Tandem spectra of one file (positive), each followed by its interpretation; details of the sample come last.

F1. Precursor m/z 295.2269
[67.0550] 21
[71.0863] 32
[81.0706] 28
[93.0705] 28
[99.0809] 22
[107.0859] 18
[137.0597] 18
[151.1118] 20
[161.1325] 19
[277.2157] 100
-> Ion formula C18H31O3+; adduct and structure open. Class: Fatty Acyls. RT 294 s.
Peaks: m/z 277.2157 C18H29O2+ (loss of H2O) | m/z 161.1325 C12H17+ | m/z 151.1118 C10H15O+ | m/z 137.0597 C8H9O2+ | m/z 107.0859 C8H11+ | m/z 99.0809 C6H11O+ | m/z 93.0705 C7H9+ | m/z 81.0706 C6H9+ | m/z 71.0863 C5H11+ | m/z 67.0550 C5H7+

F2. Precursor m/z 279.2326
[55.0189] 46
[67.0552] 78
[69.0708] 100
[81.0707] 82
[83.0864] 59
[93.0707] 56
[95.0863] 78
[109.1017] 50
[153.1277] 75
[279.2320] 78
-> Ion formula C18H31O2+; adduct and structure open. Class: Fatty Acyls. RT 302 s.
Peaks: m/z 279.2320 C18H31O2+ precursor | m/z 153.1277 C10H17O+ | m/z 109.1017 C8H13+ | m/z 95.0863 C7H11+ | m/z 93.0707 C7H9+ | m/z 83.0864 C6H11+ | m/z 81.0707 C6H9+ | m/z 69.0708 C5H9+ | m/z 67.0552 C5H7+ | m/z 55.0189 C3H3O+

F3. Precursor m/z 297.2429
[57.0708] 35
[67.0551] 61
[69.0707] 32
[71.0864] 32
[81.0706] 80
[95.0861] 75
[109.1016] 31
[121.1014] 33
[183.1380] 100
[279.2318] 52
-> Ion formula C18H33O3+; adduct and structure open. RT 299 s.
Peaks: m/z 279.2318 C18H31O2+ (loss of H2O) | m/z 183.1380 C11H19O2+ | m/z 121.1014 C9H13+ | m/z 109.1016 C8H13+ | m/z 95.0861 C7H11+ | m/z 81.0706 C6H9+ | m/z 71.0864 C5H11+ | m/z 69.0707 C5H9+ | m/z 67.0551 C5H7+ | m/z 57.0708 C4H9+

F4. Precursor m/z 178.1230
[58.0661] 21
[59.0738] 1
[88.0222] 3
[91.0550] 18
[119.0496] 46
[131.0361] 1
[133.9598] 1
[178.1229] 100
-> Ion formula C11H16NO+; adduct and structure open. RT 304 s.
Structure candidates for C11H16NO [M]+, most likely first: (3-formylphenyl)methyl-trimethylazanium, C[N+](C)(C)Cc1cccc(C=O)c1 (0.34) | (2-formylphenyl)methyl-trimethylazanium, C[N+](C)(C)Cc1ccccc1C=O (0.27) | trimethyl(phenacyl)azanium, C[N+](C)(C)CC(=O)c1ccccc1 (0.16) | (4-formylphenyl)methyl-trimethylazanium, C[N+](C)(C)Cc1ccc(C=O)cc1 (0.04) | something else (0.19)
Peaks: m/z 178.1229 C11H16NO+ precursor | m/z 119.0496 C8H7O+ (loss of C3H9N) | m/z 91.0550 C7H7+ (loss of C4H9NO) | m/z 58.0661 C3H8N+

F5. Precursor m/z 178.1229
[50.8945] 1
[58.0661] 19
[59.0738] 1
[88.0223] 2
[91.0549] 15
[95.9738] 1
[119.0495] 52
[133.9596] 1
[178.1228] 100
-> Ion formula C11H16NO+; adduct and structure open. Class: Benzene and substituted derivatives. RT 330 s.
Structure candidates for C11H16NO [M]+, most likely first: (3-formylphenyl)methyl-trimethylazanium, C[N+](C)(C)Cc1cccc(C=O)c1 (0.34) | (2-formylphenyl)methyl-trimethylazanium, C[N+](C)(C)Cc1ccccc1C=O (0.27) | trimethyl(phenacyl)azanium, C[N+](C)(C)CC(=O)c1ccccc1 (0.16) | (4-formylphenyl)methyl-trimethylazanium, C[N+](C)(C)Cc1ccc(C=O)cc1 (0.04) | something else (0.19)
Peaks: m/z 178.1228 C11H16NO+ precursor | m/z 119.0495 C8H7O+ (loss of C3H9N) | m/z 91.0549 C7H7+ (loss of C4H9NO) | m/z 58.0661 C3H8N+

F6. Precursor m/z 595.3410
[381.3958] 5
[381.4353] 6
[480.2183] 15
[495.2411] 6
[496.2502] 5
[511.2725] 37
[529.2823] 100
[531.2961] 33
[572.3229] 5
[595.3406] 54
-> Unassigned. RT 327 s.

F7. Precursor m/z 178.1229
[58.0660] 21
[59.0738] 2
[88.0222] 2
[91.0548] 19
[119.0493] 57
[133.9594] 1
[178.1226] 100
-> Ion formula C11H16NO+; adduct and structure open. Class: Benzene and substituted derivatives. RT 318 s.
Structure candidates for C11H16NO [M]+, most likely first: (3-formylphenyl)methyl-trimethylazanium, C[N+](C)(C)Cc1cccc(C=O)c1 (0.34) | (2-formylphenyl)methyl-trimethylazanium, C[N+](C)(C)Cc1ccccc1C=O (0.27) | trimethyl(phenacyl)azanium, C[N+](C)(C)CC(=O)c1ccccc1 (0.16) | (4-formylphenyl)methyl-trimethylazanium, C[N+](C)(C)Cc1ccc(C=O)cc1 (0.04) | something else (0.19)
Peaks: m/z 178.1226 C11H16NO+ precursor | m/z 119.0493 C8H7O+ (loss of C3H9N) | m/z 91.0548 C7H7+ (loss of C4H9NO) | m/z 58.0660 C3H8N+

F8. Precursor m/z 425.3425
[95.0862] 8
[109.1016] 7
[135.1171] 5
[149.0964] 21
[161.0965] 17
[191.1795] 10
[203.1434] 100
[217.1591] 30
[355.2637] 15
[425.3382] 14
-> Likely formula C29H44O2 ([M+H]+, ion C29H45O2+). RT 315 s.
Structure candidates for C29H44O2 [M+H]+, most likely first: CC1(C)CCC2=C(C1)C1=CCC3C4(C)CCC(O)C(C)(C)C4CCC3(C)C1(C)CC2=O (0.15) | CC1CC(=O)C2=C(C3=CCC4C5(C)CCC(O)C(C)(C)C5CCC4(C)C3(C)CC2)C1C (0.05) | CC(C)C1CCC2=C1C1=CCC3C4(C)CCC(O)C(C)(C)C4CCC3(C)C1(C)CC2=O (0.03) | something else (0.77)
Peaks: m/z 425.3382 C29H45O2+ precursor | m/z 355.2637 C24H35O2+ (loss of C5H10) | m/z 217.1591 C15H21O+ | m/z 203.1434 C14H19O+ | m/z 191.1795 C14H23+ | m/z 161.0965 C11H13O+ | m/z 149.0964 C10H13O+ | m/z 135.1171 C10H15+ | m/z 109.1016 C8H13+ | m/z 95.0862 C7H11+

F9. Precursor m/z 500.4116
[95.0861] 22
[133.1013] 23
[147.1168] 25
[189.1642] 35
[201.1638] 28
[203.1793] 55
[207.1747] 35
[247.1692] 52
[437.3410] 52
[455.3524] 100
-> Ion formula C32H54NO3+; adduct and structure open. RT 322 s.
Peaks: m/z 455.3524 C30H47O3+ (loss of C2H7N) | m/z 437.3410 C30H45O2+ (loss of C2H9NO) | m/z 247.1692 C16H23O2+ | m/z 207.1747 C14H23O+ | m/z 203.1793 C15H23+ | m/z 201.1638 C15H21+ | m/z 189.1642 C14H21+ | m/z 147.1168 C11H15+ | m/z 133.1013 C10H13+ | m/z 95.0861 C7H11+

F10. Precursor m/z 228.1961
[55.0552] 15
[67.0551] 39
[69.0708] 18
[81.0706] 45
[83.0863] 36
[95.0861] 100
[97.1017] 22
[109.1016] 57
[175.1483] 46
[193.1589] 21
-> Ion formula C13H26NO2+; adduct and structure open. RT 326 s.
Peaks: m/z 193.1589 C13H21O+ (loss of H2O + NH3) | m/z 175.1483 C13H19+ (loss of 2 H2O + NH3) | m/z 109.1016 C8H13+ | m/z 97.1017 C7H13+ | m/z 95.0861 C7H11+ | m/z 83.0863 C6H11+ | m/z 81.0706 C6H9+ | m/z 69.0708 C5H9+ | m/z 67.0551 C5H7+ | m/z 55.0552 C4H7+

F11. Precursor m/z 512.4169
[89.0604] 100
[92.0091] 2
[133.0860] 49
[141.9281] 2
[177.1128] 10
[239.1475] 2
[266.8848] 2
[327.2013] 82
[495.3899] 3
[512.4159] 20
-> Likely formula C26H54O8 ([M+NH4]+, ion C26H58NO8+). Class: Organooxygen compounds. RT 315 s.
Structure candidates for C26H54O8 [M+NH4]+, most likely first: Dodecylheptaglycol, CCCCCCCCCCCCOCCOCCOCCOCCOCCOCCOCCO (0.30) | CCCCCCCCCCC(C)OCCOCCOCCOCCOCCOCCOCCO (in silico) (0.05) | something else (0.65)
Peaks: m/z 512.4159 C26H58NO8+ precursor | m/z 327.2013 C14H31O8+ | m/z 177.1128 C8H17O4+ | m/z 133.0860 C6H13O3+ | m/z 89.0604 C4H9O2+

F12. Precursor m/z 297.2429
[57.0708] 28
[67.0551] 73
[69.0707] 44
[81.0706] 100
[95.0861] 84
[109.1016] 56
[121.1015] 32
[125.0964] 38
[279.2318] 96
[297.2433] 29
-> Ion formula C18H33O3+; adduct and structure open. RT 296 s.
Peaks: m/z 297.2433 C18H33O3+ precursor | m/z 279.2318 C18H31O2+ (loss of H2O) | m/z 125.0964 C8H13O+ | m/z 121.1015 C9H13+ | m/z 109.1016 C8H13+ | m/z 95.0861 C7H11+ | m/z 81.0706 C6H9+ | m/z 69.0707 C5H9+ | m/z 67.0551 C5H7+ | m/z 57.0708 C4H9+

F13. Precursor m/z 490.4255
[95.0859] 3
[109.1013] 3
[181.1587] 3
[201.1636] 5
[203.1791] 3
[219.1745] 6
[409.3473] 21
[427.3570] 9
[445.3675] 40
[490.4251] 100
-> Ion formula C31H56NO3+; adduct and structure open. RT 305 s.
Peaks: m/z 490.4251 C31H56NO3+ precursor | m/z 445.3675 C29H49O3+ (loss of C2H7N) | m/z 427.3570 C29H47O2+ (loss of C2H9NO) | m/z 409.3473 C29H45O+ (loss of C2H11NO2) | m/z 219.1745 C15H23O+ | m/z 203.1791 C15H23+ | m/z 201.1636 C15H21+ | m/z 181.1587 C12H21O+ | m/z 109.1013 C8H13+ | m/z 95.0859 C7H11+

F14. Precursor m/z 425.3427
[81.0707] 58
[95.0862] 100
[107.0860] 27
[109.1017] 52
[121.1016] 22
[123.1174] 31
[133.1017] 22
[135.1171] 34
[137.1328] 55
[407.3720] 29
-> Ion formula C29H45O2+; adduct and structure open. RT 332 s.
Peaks: m/z 137.1328 C10H17+ | m/z 135.1171 C10H15+ | m/z 133.1017 C10H13+ | m/z 123.1174 C9H15+ | m/z 121.1016 C9H13+ | m/z 109.1017 C8H13+ | m/z 107.0860 C8H11+ | m/z 95.0862 C7H11+ | m/z 81.0707 C6H9+

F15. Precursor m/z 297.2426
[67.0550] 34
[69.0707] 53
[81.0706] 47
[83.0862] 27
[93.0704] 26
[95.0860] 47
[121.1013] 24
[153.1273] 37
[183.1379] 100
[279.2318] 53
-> Ion formula C18H33O3+; adduct and structure open. RT 301 s.
Peaks: m/z 279.2318 C18H31O2+ (loss of H2O) | m/z 183.1379 C11H19O2+ | m/z 153.1273 C10H17O+ | m/z 121.1013 C9H13+ | m/z 95.0860 C7H11+ | m/z 93.0704 C7H9+ | m/z 83.0862 C6H11+ | m/z 81.0706 C6H9+ | m/z 69.0707 C5H9+ | m/z 67.0550 C5H7+

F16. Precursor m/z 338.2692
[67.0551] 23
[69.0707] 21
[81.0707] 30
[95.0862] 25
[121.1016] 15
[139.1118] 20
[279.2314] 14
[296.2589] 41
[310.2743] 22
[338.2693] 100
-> Ion formula C20H36NO3+; adduct and structure open. RT 296 s.
Peaks: m/z 338.2693 C20H36NO3+ precursor | m/z 310.2743 C19H36NO2+ (loss of CO) | m/z 296.2589 C18H34NO2+ (loss of C2H2O) | m/z 279.2314 C18H31O2+ (loss of C2H5NO) | m/z 139.1118 C9H15O+ | m/z 121.1016 C9H13+ | m/z 95.0862 C7H11+ | m/z 81.0707 C6H9+ | m/z 69.0707 C5H9+ | m/z 67.0551 C5H7+

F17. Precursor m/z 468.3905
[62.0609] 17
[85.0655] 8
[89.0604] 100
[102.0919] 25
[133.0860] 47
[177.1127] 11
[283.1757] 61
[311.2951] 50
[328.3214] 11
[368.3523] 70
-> Ion formula C24H54NO7+; adduct and structure open. RT 318 s.
Peaks: m/z 368.3523 C23H46NO2+ | m/z 283.1757 C12H27O7+ | m/z 85.0655 C5H9O+

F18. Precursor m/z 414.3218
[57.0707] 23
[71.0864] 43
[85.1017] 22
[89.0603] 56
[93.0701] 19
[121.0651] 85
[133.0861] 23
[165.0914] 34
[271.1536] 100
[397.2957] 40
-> Ion formula C23H44NO5+; adduct and structure open. RT 314 s.
Peaks: m/z 397.2957 C23H41O5+ (loss of NH3) | m/z 271.1536 C14H23O5+ | m/z 165.0914 C10H13O2+ | m/z 121.0651 C8H9O+ | m/z 93.0701 C7H9+ | m/z 85.1017 C6H13+ | m/z 71.0864 C5H11+ | m/z 57.0707 C4H9+

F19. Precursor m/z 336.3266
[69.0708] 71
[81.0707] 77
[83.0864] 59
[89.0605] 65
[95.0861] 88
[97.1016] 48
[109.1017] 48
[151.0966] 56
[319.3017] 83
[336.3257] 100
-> Ion formula C22H42NO+; adduct and structure open. RT 331 s.
Peaks: m/z 336.3257 C22H42NO+ precursor | m/z 319.3017 C22H39O+ (loss of NH3) | m/z 109.1017 C8H13+ | m/z 97.1016 C7H13+ | m/z 95.0861 C7H11+ | m/z 83.0864 C6H11+ | m/z 81.0707 C6H9+ | m/z 69.0708 C5H9+

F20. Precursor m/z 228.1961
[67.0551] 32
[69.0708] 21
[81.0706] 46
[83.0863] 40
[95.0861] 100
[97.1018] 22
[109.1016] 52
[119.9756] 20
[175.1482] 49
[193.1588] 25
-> Ion formula C13H26NO2+; adduct and structure open. RT 331 s.
Peaks: m/z 193.1588 C13H21O+ (loss of H2O + NH3) | m/z 175.1482 C13H19+ (loss of 2 H2O + NH3) | m/z 109.1016 C8H13+ | m/z 97.1018 C7H13+ | m/z 95.0861 C7H11+ | m/z 83.0863 C6H11+ | m/z 81.0706 C6H9+ | m/z 69.0708 C5H9+ | m/z 67.0551 C5H7+

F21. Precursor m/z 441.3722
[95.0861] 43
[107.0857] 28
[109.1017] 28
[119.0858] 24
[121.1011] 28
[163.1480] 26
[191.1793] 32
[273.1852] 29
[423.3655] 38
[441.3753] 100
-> Ion formula C30H49O2+; adduct and structure open. Class: Prenol lipids. RT 311 s.
Peaks: m/z 441.3753 C30H49O2+ precursor | m/z 423.3655 C30H47O+ (loss of H2O) | m/z 273.1852 C18H25O2+ | m/z 191.1793 C14H23+ | m/z 163.1480 C12H19+ | m/z 121.1011 C9H13+ | m/z 119.0858 C9H11+ | m/z 109.1017 C8H13+ | m/z 107.0857 C8H11+ | m/z 95.0861 C7H11+

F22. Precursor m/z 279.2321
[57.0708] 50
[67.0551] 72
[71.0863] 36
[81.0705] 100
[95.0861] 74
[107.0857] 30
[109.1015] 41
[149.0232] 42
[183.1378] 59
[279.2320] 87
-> Ion formula C18H31O2+; adduct and structure open. Class: Fatty Acyls. RT 300 s.
Peaks: m/z 279.2320 C18H31O2+ precursor | m/z 183.1378 C11H19O2+ (loss of C7H12) | m/z 109.1015 C8H13+ | m/z 107.0857 C8H11+ | m/z 95.0861 C7H11+ | m/z 81.0705 C6H9+ | m/z 71.0863 C5H11+ | m/z 67.0551 C5H7+ | m/z 57.0708 C4H9+

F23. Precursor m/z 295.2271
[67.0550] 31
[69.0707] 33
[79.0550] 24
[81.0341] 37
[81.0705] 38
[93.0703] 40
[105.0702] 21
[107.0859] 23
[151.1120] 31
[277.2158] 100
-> Ion formula C18H31O3+; adduct and structure open. RT 299 s.
Peaks: m/z 277.2158 C18H29O2+ (loss of H2O) | m/z 151.1120 C10H15O+ | m/z 107.0859 C8H11+ | m/z 105.0702 C8H9+ | m/z 93.0703 C7H9+ | m/z 81.0705 C6H9+ | m/z 81.0341 C5H5O+ | m/z 79.0550 C6H7+ | m/z 69.0707 C5H9+ | m/z 67.0550 C5H7+

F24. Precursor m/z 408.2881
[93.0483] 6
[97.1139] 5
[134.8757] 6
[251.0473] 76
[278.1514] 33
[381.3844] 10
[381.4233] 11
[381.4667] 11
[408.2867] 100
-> Not annotated. RT 329 s.

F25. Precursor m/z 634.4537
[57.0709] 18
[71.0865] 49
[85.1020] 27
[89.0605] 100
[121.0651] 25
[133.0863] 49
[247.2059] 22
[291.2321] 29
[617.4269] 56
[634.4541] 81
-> Neutral formula C33H60O10 ([M+NH4]+); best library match Nonoxynol-9, SMILES CCCCCCCCCc1ccc(OCCOCCOCCOCCOCCOCCOCCOCCOCCO)cc1. RT 306 s.
Peaks: m/z 634.4541 C33H64NO10+ precursor | m/z 617.4269 C33H61O10+ (loss of NH3) | m/z 291.2321 C19H31O2+ (piece *CCOCCOc1ccc(CCCCCCCCC)cc1) | m/z 247.2059 C17H27O+ (piece *CCOc1ccc(CCCCCCCCC)cc1) | m/z 133.0863 C6H13O3+ (piece *CCOCCOCCO) | m/z 121.0651 C8H9O+ | m/z 89.0605 C4H9O2+ (piece *CCOCCO) | m/z 85.1020 C6H13+ (piece *CCCCCC) | m/z 71.0865 C5H11+ (piece *CCCCC) | m/z 57.0709 C4H9+ (piece *CCCC)

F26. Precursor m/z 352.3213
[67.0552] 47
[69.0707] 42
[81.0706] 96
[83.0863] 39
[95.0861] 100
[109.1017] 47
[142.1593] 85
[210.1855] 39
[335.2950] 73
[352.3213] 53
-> Ion formula C22H42NO2+; adduct and structure open. RT 329 s.
Peaks: m/z 352.3213 C22H42NO2+ precursor | m/z 335.2950 C22H39O2+ (loss of NH3) | m/z 210.1855 C13H24NO+ | m/z 142.1593 C9H20N+ | m/z 109.1017 C8H13+ | m/z 95.0861 C7H11+ | m/z 83.0863 C6H11+ | m/z 81.0706 C6H9+ | m/z 69.0707 C5H9+ | m/z 67.0552 C5H7+

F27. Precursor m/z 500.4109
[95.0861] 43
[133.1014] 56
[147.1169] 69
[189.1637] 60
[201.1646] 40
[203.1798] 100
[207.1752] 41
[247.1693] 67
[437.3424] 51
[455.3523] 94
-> Ion formula C32H54NO3+; adduct and structure open. RT 324 s.
Peaks: m/z 455.3523 C30H47O3+ (loss of C2H7N) | m/z 437.3424 C30H45O2+ (loss of C2H9NO) | m/z 247.1693 C16H23O2+ | m/z 207.1752 C14H23O+ | m/z 203.1798 C15H23+ | m/z 201.1646 C15H21+ | m/z 189.1637 C14H21+ | m/z 147.1169 C11H15+ | m/z 133.1014 C10H13+ | m/z 95.0861 C7H11+

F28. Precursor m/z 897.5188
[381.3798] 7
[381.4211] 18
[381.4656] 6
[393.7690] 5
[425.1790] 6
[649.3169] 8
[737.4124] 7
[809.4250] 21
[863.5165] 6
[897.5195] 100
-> Unknown. RT 315 s.

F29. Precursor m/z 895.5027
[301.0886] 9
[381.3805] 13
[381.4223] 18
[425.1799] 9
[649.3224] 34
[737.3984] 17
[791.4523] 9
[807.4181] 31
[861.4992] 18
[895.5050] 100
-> No confident match or formula. RT 295 s.

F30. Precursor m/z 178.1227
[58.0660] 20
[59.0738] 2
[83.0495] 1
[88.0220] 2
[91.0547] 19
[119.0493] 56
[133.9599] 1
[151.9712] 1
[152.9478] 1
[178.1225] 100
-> Ion formula C11H16NO+; adduct and structure open. RT 293 s.
Structure candidates for C11H16NO [M]+, most likely first: (3-formylphenyl)methyl-trimethylazanium, C[N+](C)(C)Cc1cccc(C=O)c1 (0.34) | (2-formylphenyl)methyl-trimethylazanium, C[N+](C)(C)Cc1ccccc1C=O (0.27) | trimethyl(phenacyl)azanium, C[N+](C)(C)CC(=O)c1ccccc1 (0.16) | (4-formylphenyl)methyl-trimethylazanium, C[N+](C)(C)Cc1ccc(C=O)cc1 (0.04) | something else (0.19)
Peaks: m/z 178.1225 C11H16NO+ precursor | m/z 119.0493 C8H7O+ (loss of C3H9N) | m/z 91.0547 C7H7+ (loss of C4H9NO) | m/z 58.0660 C3H8N+

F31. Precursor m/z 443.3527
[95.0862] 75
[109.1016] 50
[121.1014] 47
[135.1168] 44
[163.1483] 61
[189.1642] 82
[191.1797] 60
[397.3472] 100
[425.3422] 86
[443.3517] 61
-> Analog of Ursolic acid (CC1CCC2(C(=O)O)CCC3(C)C(=CCC4C5(C)CCC(O)C(C)(C)C5CCC43C)C2C1C); mass difference -14.0157, -CH2. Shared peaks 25, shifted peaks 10. That gives C29H46O3 ([M+H]+). Most simply one CH2 fewer (demethylated form or lower homolog), position undetermined. Treat the relationship as a lead only. RT 324 s.
Peaks: m/z 443.3517 C29H47O3+ precursor | m/z 425.3422 C29H45O2+ (loss of H2O) | m/z 397.3472 C28H45O+ (loss of CH2O2) | m/z 191.1797 C14H23+ | m/z 189.1642 C14H21+ | m/z 163.1483 C12H19+ | m/z 135.1168 C10H15+ | m/z 121.1014 C9H13+ | m/z 109.1016 C8H13+ | m/z 95.0862 C7H11+

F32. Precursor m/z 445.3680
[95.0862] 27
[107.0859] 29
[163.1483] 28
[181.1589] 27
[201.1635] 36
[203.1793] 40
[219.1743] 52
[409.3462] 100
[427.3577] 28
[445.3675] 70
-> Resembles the [M+H-H2O]+ spectrum of Panaxadiol (CC1(C)CCCC(C)(C2CCC3(C)C2C(O)CC2C4(C)CCC(O)C(C)(C)C4CCC23C)O1, m/z 443.3884); the precursor differs by +O -CH2. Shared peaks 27, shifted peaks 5. Ion formula C29H49O3+. The link is tentative. RT 305 s.
Peaks: m/z 445.3675 C29H49O3+ precursor | m/z 427.3577 C29H47O2+ (loss of H2O) | m/z 409.3462 C29H45O+ (loss of 2 H2O) | m/z 219.1743 C15H23O+ | m/z 203.1793 C15H23+ | m/z 201.1635 C15H21+ | m/z 163.1483 C12H19+ | m/z 107.0859 C8H11+ | m/z 95.0862 C7H11+

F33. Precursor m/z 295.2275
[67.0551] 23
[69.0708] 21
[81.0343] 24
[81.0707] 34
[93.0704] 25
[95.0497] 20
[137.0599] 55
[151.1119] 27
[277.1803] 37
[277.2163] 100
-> Ion formula C18H31O3+; adduct and structure open. RT 291 s.
Peaks: m/z 277.2163 C18H29O2+ (loss of H2O) | m/z 151.1119 C10H15O+ | m/z 137.0599 C8H9O2+ | m/z 95.0497 C6H7O+ | m/z 93.0704 C7H9+ | m/z 81.0707 C6H9+ | m/z 81.0343 C5H5O+ | m/z 69.0708 C5H9+ | m/z 67.0551 C5H7+

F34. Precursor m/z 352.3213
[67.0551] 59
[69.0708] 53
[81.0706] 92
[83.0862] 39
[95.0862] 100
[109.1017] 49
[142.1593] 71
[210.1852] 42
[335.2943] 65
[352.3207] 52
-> Ion formula C22H42NO2+; adduct and structure open. RT 326 s.
Peaks: m/z 352.3207 C22H42NO2+ precursor | m/z 335.2943 C22H39O2+ (loss of NH3) | m/z 210.1852 C13H24NO+ | m/z 142.1593 C9H20N+ | m/z 109.1017 C8H13+ | m/z 95.0862 C7H11+ | m/z 83.0862 C6H11+ | m/z 81.0706 C6H9+ | m/z 69.0708 C5H9+ | m/z 67.0551 C5H7+

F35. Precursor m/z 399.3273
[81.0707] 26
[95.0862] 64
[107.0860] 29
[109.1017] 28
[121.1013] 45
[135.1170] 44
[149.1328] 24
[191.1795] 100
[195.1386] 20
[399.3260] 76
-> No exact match. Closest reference: Obeticholic acid, CCC1C(O)C2C3CCC(C(C)CCC(=O)O)C3(C)CCC2C2(C)CCC(O)CC12 ([M+H-2H2O]+ 385.3101), shifted by +14.0157 (+CH2). 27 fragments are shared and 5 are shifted. That gives C27H43O2+. Suggests one more CH2 (methylated form or homolog). The scaffold is a hypothesis. RT 309 s.
Peaks: m/z 399.3260 C27H43O2+ precursor | m/z 195.1386 C12H19O2+ | m/z 191.1795 C14H23+ | m/z 149.1328 C11H17+ | m/z 135.1170 C10H15+ | m/z 121.1013 C9H13+ | m/z 109.1017 C8H13+ | m/z 107.0860 C8H11+ | m/z 95.0862 C7H11+ | m/z 81.0707 C6H9+

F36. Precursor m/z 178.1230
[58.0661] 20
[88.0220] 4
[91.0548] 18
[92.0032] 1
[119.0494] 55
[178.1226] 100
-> Ion formula C11H16NO+; adduct and structure open. RT 332 s.
Structure candidates for C11H16NO [M]+, most likely first: (3-formylphenyl)methyl-trimethylazanium, C[N+](C)(C)Cc1cccc(C=O)c1 (0.34) | (2-formylphenyl)methyl-trimethylazanium, C[N+](C)(C)Cc1ccccc1C=O (0.27) | trimethyl(phenacyl)azanium, C[N+](C)(C)CC(=O)c1ccccc1 (0.16) | (4-formylphenyl)methyl-trimethylazanium, C[N+](C)(C)Cc1ccc(C=O)cc1 (0.04) | something else (0.19)
Peaks: m/z 178.1226 C11H16NO+ precursor | m/z 119.0494 C8H7O+ (loss of C3H9N) | m/z 91.0548 C7H7+ (loss of C4H9NO) | m/z 58.0661 C3H8N+

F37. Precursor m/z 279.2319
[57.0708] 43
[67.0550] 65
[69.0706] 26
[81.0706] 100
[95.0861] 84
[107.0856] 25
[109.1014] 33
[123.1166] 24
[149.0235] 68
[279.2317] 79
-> Ion formula C18H31O2+; adduct and structure open. RT 296 s.
Peaks: m/z 279.2317 C18H31O2+ precursor | m/z 123.1166 C9H15+ | m/z 109.1014 C8H13+ | m/z 107.0856 C8H11+ | m/z 95.0861 C7H11+ | m/z 81.0706 C6H9+ | m/z 69.0706 C5H9+ | m/z 67.0550 C5H7+ | m/z 57.0708 C4H9+

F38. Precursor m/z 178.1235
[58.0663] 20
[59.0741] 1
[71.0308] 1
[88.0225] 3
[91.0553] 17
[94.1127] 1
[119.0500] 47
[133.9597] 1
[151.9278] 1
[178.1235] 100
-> Ion formula C11H16NO+; adduct and structure open. RT 321 s.
Structure candidates for C11H16NO [M]+, most likely first: (3-formylphenyl)methyl-trimethylazanium, C[N+](C)(C)Cc1cccc(C=O)c1 (0.34) | (2-formylphenyl)methyl-trimethylazanium, C[N+](C)(C)Cc1ccccc1C=O (0.27) | trimethyl(phenacyl)azanium, C[N+](C)(C)CC(=O)c1ccccc1 (0.16) | (4-formylphenyl)methyl-trimethylazanium, C[N+](C)(C)Cc1ccc(C=O)cc1 (0.04) | something else (0.19)
Peaks: m/z 178.1235 C11H16NO+ precursor | m/z 119.0500 C8H7O+ (loss of C3H9N) | m/z 91.0553 C7H7+ (loss of C4H9NO)

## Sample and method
Species: Plumeria rubra
Acquired on: Q Exactive
Sample metadata: material: leaves; extract: ethyl acetate (100%); method: Q Exactive, reverse phase C18, ESI positive
Project: sdiv ecometabolomics toydataset
Repository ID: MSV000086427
